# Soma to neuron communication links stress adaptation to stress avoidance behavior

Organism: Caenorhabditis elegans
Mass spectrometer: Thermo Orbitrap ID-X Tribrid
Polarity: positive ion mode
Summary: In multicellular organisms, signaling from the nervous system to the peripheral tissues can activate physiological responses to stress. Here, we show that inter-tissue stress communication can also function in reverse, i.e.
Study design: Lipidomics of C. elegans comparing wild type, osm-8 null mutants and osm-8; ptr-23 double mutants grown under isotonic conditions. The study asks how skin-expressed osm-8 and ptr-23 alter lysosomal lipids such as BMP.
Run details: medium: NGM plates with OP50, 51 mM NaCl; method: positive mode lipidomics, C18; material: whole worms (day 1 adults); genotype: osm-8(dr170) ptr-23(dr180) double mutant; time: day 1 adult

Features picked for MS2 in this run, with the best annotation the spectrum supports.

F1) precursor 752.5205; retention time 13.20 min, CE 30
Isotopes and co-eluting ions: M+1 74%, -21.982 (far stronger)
164.008:100[C2H8NNaO4P+] 611.503:69 589.523:64 120.966:47 184.075:29[C12H10NO+] 709.473:20 333.104:17 411.736:17 712.394:17
The ion is C40H76NNaO8P+.

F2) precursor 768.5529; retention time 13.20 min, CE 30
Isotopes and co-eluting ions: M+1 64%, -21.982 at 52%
627.533:100[C41H71O4+] 184.074:41[C5H15NO4P+] 185.174:18 456.725:16 737.371:15
The ion is C43H79NO8P+.

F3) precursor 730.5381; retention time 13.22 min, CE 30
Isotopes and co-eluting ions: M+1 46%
589.518:100[C38H69O4+] 590.522:10 95.085:9[C7H11+] 81.070:7[C6H9+] 109.101:6[C8H13+] 135.117:6[C10H15+] 121.101:6[C9H13+] 83.085:5[C6H11+] 97.101:5[C7H13+] 265.252:5[C18H33O+] 149.132:3 111.117:3 123.116:3 294.279:2 339.288:2 137.132:2 325.273:2
[M+H]+ of PE 35:2, C40H76NO8P (rule-based lipid annotation).

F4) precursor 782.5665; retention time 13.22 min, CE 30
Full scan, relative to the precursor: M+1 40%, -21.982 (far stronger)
146.982:100[C2H5NaO4P+] 599.501:56 723.496:44 577.517:32 782.570:30[C42H82NNaO8P+ precursor] 184.073:28 86.096:19[C5H12N+] 600.508:8[C33H72NNaO4P+] 724.505:4 557.691:3
[M+Na]+ of PC 34:1, C42H82NO8P.

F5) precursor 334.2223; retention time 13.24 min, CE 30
97.065:100[C6H9O+] 115.076:75[C6H11O2+] 113.060:68[C6H9O2+] 101.060:56[C5H9O2+] 308.362:50
The ion is C16H32NO6+.

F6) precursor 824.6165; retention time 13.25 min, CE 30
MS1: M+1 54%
184.073:100[C5H15NO4P+]
Ion C47H87NO8P+, likely [M+H]+ of C47H86NO8P; structure open.

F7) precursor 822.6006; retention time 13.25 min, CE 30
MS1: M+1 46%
184.073:100[C5H15NO4P+] 86.096:5[C5H12N+] 605.552:4 146.982:3
Tentative composition C47H85NO8P+.

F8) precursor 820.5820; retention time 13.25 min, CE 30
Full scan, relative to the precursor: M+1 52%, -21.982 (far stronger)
146.982:100[C2H5NaO4P+] 637.516:100 184.073:96 761.508:30[C42H75NaO8P+ loss of C3H9N] 820.584:30[C45H84NNaO8P+ precursor] 615.535:28[C40H71O4+] 86.096:25[C5H12N+] 605.550:15[C39H73O4+] 638.525:12 114.030:8
The ion is C45H84NNaO8P+. This ion alone may not settle the call.

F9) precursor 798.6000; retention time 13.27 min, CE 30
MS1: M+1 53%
184.073:100[C5H15NO4P+] 86.096:3
Tentative composition C45H85NO8P+.

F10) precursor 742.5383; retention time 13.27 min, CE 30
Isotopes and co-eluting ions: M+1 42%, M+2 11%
601.519:100[C39H69O4+] 341.305:29[C21H41O3+] 602.524:14 93.070:12[C7H9+] 95.085:11[C7H11+] 163.148:10[C12H19+] 81.070:8[C6H9+] 107.085:8[C8H11+] 109.101:8[C8H13+] 85.101:7[C6H13+] 121.101:7[C9H13+] 97.101:5[C7H13+] 79.054:5[C6H7+] 123.117:5[C9H15+] 304.264:4[C20H34NO+] 243.211:4 267.268:4 83.086:4
PE 36:3, C41H76NO8P, [M+H]+; phosphatidylethanolamine by its class-specific fragments. Sum composition; the individual chains are not resolved.

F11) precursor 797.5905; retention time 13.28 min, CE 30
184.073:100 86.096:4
No confident match or formula.

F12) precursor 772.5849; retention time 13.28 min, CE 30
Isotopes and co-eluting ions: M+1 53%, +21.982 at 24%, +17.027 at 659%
184.073:100[C5H15NO4P+] 184.052:4 86.096:3 772.592:2[C43H83NO8P+ precursor] 125.000:2 286.062:2
The ion is C43H83NO8P+.

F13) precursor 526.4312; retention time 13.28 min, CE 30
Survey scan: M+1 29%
133.086:100 89.060:88 327.201:29[C14H31O8+] 177.112:23 191.204:18 56.048:17
Ion C27H60NO8+, likely [M+NH4]+ of C27H56O8; structure open.
Ranked candidates for C27H56O8 [M+NH4]+: CCCCCCCCCCCCCOCCOCCOCCOCCOCCOCCOCCO 0.19; CCCCCCCCCCCC(C)OCCOCCOCCOCCOCCOCCOCCO (in silico) 0.10; not listed 0.71

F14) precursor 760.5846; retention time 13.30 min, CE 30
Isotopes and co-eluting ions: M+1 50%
184.073:100[C5H15NO4P+] 86.096:2
Ion C42H83NO8P+, likely [M+H]+ of C42H82NO8P; structure open.

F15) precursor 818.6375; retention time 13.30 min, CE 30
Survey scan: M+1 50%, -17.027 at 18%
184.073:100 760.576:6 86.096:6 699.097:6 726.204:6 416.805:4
No annotation.

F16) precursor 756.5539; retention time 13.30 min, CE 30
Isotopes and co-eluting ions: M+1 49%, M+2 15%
615.535:100[C40H71O4+] 616.538:14 81.070:11[C6H9+] 95.085:11[C7H11+] 109.101:10[C8H13+] 123.117:8[C9H15+] 97.101:6[C7H13+] 279.268:6[C19H35O+] 121.102:6[C9H13+] 184.072:5 83.086:5[C6H11+] 87.874:4 129.020:4
PE 37:3, C42H78NO8P, [M+H]+; phosphatidylethanolamine by its class-specific fragments. Sum composition; the individual chains are not resolved.

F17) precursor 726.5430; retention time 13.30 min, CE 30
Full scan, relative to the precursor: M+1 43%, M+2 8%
337.274:100[C21H37O3+] 390.278:22[C27H36NO+] 585.524:15[C39H69O3+] 81.070:10[C6H9+] 95.086:8[C7H11+] 93.070:8[C7H9+] 338.277:7 292.299:7[C20H38N+] 109.101:6[C8H13+] 123.117:6[C9H15+] 544.052:6 621.295:5
Ion C41H77NO7P+, likely [M+H]+ of C41H76NO7P; structure open.

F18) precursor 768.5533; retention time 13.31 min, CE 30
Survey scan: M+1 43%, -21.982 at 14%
184.073:100[C5H15NO4P+] 627.533:58[C41H71O4+] 628.538:12 705.562:8
The ion is C43H79NO8P+.

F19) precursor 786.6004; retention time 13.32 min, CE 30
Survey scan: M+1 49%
184.073:100[C5H15NO4P+] 86.096:3
The ion is C44H85NO8P+.

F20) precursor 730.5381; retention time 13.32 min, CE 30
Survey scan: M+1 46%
589.519:100[C38H69O4+] 590.523:11 95.085:10[C7H11+] 81.070:8[C6H9+] 109.101:7[C8H13+] 123.117:5[C9H15+] 83.085:5[C6H11+] 97.101:4[C7H13+] 263.237:3 253.252:3 121.101:3 306.279:3 137.132:3 85.101:3 327.290:2 135.117:2 337.275:2
[M+H]+ of PE 35:2, C40H76NO8P (rule-based lipid annotation).
